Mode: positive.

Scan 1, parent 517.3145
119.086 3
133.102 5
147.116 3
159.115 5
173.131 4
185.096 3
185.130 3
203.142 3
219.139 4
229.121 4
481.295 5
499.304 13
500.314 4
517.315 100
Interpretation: The ion is C30H45O7+. Estimated probability 0.94. It comes off at 3.6 min.
Assigned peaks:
  m/z 119.086 C9H11+
  m/z 185.096 C13H13O+
  m/z 203.142 C14H19O+
  m/z 219.139 C14H19O2+
  m/z 229.121 C15H17O2+
  m/z 481.295 C30H41O5+
  m/z 499.304 C30H43O6+
  m/z 500.314 C30H44O6+•
  m/z 517.315 C30H45O7+ (precursor)

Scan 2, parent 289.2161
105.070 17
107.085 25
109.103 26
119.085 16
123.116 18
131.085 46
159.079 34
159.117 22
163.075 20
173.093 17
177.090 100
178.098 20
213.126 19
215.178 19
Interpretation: The ion is C19H29O2+. Estimated probability 0.99. It comes off at 3.8 min.
Assigned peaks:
  m/z 105.070 C8H9+
  m/z 107.085 C8H11+
  m/z 119.085 C9H11+
  m/z 131.085 C10H11+
  m/z 159.117 C12H15+
  m/z 163.075 C10H11O2+
  m/z 177.090 C11H13O2+

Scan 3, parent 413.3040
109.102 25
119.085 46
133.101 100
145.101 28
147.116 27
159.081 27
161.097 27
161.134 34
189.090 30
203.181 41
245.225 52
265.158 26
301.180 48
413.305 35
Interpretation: The ion is C27H41O3+. Estimated probability 0.93. It comes off at 4.1 min.
Assigned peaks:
  m/z 109.102 C8H13+
  m/z 119.085 C9H11+
  m/z 133.101 C10H13+
  m/z 145.101 C11H13+
  m/z 147.116 C11H15+
  m/z 159.081 C11H11O+
  m/z 189.090 C12H13O2+
  m/z 245.225 C18H29+
  m/z 301.180 C19H25O3+
  m/z 413.305 C27H41O3+ (precursor)

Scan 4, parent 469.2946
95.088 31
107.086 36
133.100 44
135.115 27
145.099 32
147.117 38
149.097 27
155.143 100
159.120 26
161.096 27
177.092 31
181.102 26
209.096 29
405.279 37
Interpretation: The ion is C29H41O5+. Estimated probability 0.93. It comes off at 4.7 min.
Assigned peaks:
  m/z 107.086 C8H11+
  m/z 133.100 C10H13+
  m/z 147.117 C11H15+
  m/z 149.097 C10H13O+
  m/z 155.143 C10H19O+
  m/z 161.096 C11H13O+
  m/z 209.096 C15H13O+
  m/z 405.279 C28H37O2+

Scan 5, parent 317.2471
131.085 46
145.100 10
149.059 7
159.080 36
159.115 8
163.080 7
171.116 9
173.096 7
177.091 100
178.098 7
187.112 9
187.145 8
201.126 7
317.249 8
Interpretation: The ion is C21H33O2+. Estimated probability 0.99. It comes off at 4.8 min.
Assigned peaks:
  m/z 131.085 C10H11+
  m/z 145.100 C11H13+
  m/z 149.059 C9H9O2+
  m/z 159.080 C11H11O+
  m/z 171.116 C13H15+
  m/z 173.096 C12H13O+
  m/z 177.091 C11H13O2+
  m/z 187.112 C13H15O+
  m/z 201.126 C14H17O+
  m/z 317.249 C21H33O2+ (precursor)

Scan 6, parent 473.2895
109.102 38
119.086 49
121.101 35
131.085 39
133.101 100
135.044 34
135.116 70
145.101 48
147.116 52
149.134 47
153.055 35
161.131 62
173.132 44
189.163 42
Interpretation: The ion is C28H41O6+. Estimated probability 1.00. It comes off at 5.3 min.
Assigned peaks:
  m/z 109.102 C8H13+
  m/z 119.086 C9H11+
  m/z 121.101 C9H13+
  m/z 131.085 C10H11+
  m/z 133.101 C10H13+
  m/z 135.044 C8H7O2+
  m/z 135.116 C10H15+
  m/z 145.101 C11H13+
  m/z 147.116 C11H15+
  m/z 153.055 C8H9O3+
  m/z 173.132 C13H17+

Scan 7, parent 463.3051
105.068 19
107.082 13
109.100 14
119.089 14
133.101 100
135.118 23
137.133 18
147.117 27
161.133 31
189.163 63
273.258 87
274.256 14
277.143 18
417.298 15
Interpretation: The ion is C27H43O6+. Estimated probability 0.99. It comes off at 5.3 min.
Assigned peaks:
  m/z 109.100 C8H13+
  m/z 133.101 C10H13+
  m/z 147.117 C11H15+
  m/z 161.133 C12H17+
  m/z 189.163 C14H21+
  m/z 273.258 C20H33+
  m/z 277.143 C16H21O4+
  m/z 417.298 C26H41O4+

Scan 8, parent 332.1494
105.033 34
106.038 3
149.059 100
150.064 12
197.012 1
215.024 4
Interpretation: Diethylene glycol dibenzoate, O=C(OCCOCCOC(=O)c1ccccc1)c1ccccc1; C18H18O5, [M+NH4]+. No standard was run. Estimated probability 0.97. It comes off at 5.6 min.
Assigned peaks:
  m/z 105.033 C7H5O+ benzoyl
  m/z 149.059 C9H9O2+ (piece *CCOC(=O)c1ccccc1)
Chance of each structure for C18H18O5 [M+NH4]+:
  Diethylene glycol dibenzoate, O=C(OCCOCCOC(=O)c1ccccc1)c1ccccc1 (0.97)
  other (0.03)

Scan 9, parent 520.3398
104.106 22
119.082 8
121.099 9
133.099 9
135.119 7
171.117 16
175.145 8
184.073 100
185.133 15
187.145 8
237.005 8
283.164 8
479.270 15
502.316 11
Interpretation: LPC 18:2, C26H50NO7P, [M+H]+; lysophosphatidylcholine by its class-specific fragments. It comes off at 5.8 min.
Assigned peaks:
  m/z 171.117 C13H15+
  m/z 184.073 C5H15NO4P+
  m/z 185.133 C14H17+

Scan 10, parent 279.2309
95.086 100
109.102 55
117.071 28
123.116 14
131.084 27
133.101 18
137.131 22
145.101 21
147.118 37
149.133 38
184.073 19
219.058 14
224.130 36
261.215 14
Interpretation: The ion is C18H31O2+. Estimated probability 1.00. It comes off at 6.0 min.
Assigned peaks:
  m/z 95.086 C7H11+
  m/z 109.102 C8H13+
  m/z 123.116 C9H15+
  m/z 133.101 C10H13+
  m/z 145.101 C11H13+
  m/z 149.133 C11H17+

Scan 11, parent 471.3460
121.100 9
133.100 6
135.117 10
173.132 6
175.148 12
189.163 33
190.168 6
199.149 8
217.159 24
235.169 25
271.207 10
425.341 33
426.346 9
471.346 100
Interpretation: [M+H]+ of C30H46O4. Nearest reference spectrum enoxolone, CC1(C(=O)O)CCC2(C)CCC3(C)C(=CC(=O)C4C5(C)CCC(O)C(C)(C)C5CCC43C)C2C1; the fit is partial, so an isomer is as likely. The isomer CC1(C(=O)O)CCC2(C)CCC3(C)C(=C2C1)CC(=O)C1C2(C)CCC(O)C(C)(C)C2CCC13C fits about as well. It comes off at 6.1 min.
Assigned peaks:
  m/z 121.100 C9H13+
  m/z 135.117 C10H15+
  m/z 173.132 C13H17+
  m/z 175.148 C13H19+
  m/z 189.163 C14H21+
  m/z 199.149 C15H19+
  m/z 217.159 C15H21O+
  m/z 235.169 C15H23O2+
  m/z 271.207 C19H27O+
  m/z 425.341 C29H45O2+
  m/z 471.346 C30H47O4+ (precursor)

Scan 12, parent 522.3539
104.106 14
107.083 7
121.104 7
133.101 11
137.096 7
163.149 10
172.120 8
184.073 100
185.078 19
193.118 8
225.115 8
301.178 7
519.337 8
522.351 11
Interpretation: Lipid: LPC 18:1 (C26H52NO7P, [M+H]+). It comes off at 6.2 min.
Assigned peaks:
  m/z 104.106 C5H14NO+
  m/z 133.101 C10H13+
  m/z 137.096 C9H13O+
  m/z 163.149 C12H19+
  m/z 184.073 C5H15NO4P+
  m/z 301.178 C12H30O6P+
  m/z 522.351 C26H53NO7P+ (precursor)

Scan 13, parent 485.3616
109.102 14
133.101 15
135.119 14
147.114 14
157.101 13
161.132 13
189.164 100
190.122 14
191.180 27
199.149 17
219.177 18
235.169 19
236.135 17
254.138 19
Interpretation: The ion is C31H49O4+. Likely class: Prenol lipids. Estimated probability 0.99. It comes off at 7.6 min.
Assigned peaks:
  m/z 109.102 C8H13+
  m/z 133.101 C10H13+
  m/z 157.101 C12H13+
  m/z 161.132 C12H17+
  m/z 189.164 C14H21+
  m/z 199.149 C15H19+
  m/z 235.169 C15H23O2+

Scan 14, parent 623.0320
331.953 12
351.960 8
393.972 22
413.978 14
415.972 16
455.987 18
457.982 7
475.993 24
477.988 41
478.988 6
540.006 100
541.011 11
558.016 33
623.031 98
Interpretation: No annotation. It comes off at 7.6 min.

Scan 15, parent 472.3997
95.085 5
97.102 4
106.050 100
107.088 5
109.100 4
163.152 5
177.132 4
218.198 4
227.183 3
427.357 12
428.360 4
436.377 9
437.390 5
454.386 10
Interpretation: The ion is C27H54NO5+. Estimated probability 0.99. It comes off at 8.5 min.
Assigned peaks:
  m/z 95.085 C7H11+
  m/z 97.102 C7H13+
  m/z 106.050 C3H8NO3+
  m/z 436.377 C27H50NO3+
  m/z 454.386 C27H52NO4+

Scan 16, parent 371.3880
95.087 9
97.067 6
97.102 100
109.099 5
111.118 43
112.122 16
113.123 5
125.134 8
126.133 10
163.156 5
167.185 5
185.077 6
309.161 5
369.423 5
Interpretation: Unknown. It comes off at 8.6 min.

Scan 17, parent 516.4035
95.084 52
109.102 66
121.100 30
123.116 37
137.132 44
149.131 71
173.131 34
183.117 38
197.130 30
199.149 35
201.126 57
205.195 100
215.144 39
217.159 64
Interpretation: The ion is C32H54NO4+. Estimated probability 0.91. It comes off at 8.7 min.
Assigned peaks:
  m/z 95.084 C7H11+
  m/z 109.102 C8H13+
  m/z 121.100 C9H13+
  m/z 123.116 C9H15+
  m/z 137.132 C10H17+
  m/z 183.117 C14H15+
  m/z 199.149 C15H19+
  m/z 205.195 C15H25+
  m/z 215.144 C15H19O+
  m/z 217.159 C15H21O+

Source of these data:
Organism: Atta texana
MS platform: maXis
Material: fungus garden
Method: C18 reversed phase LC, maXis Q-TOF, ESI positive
Setting: fungus garden layer B
Extract: dichloromethane-methanol (2:1)
Study: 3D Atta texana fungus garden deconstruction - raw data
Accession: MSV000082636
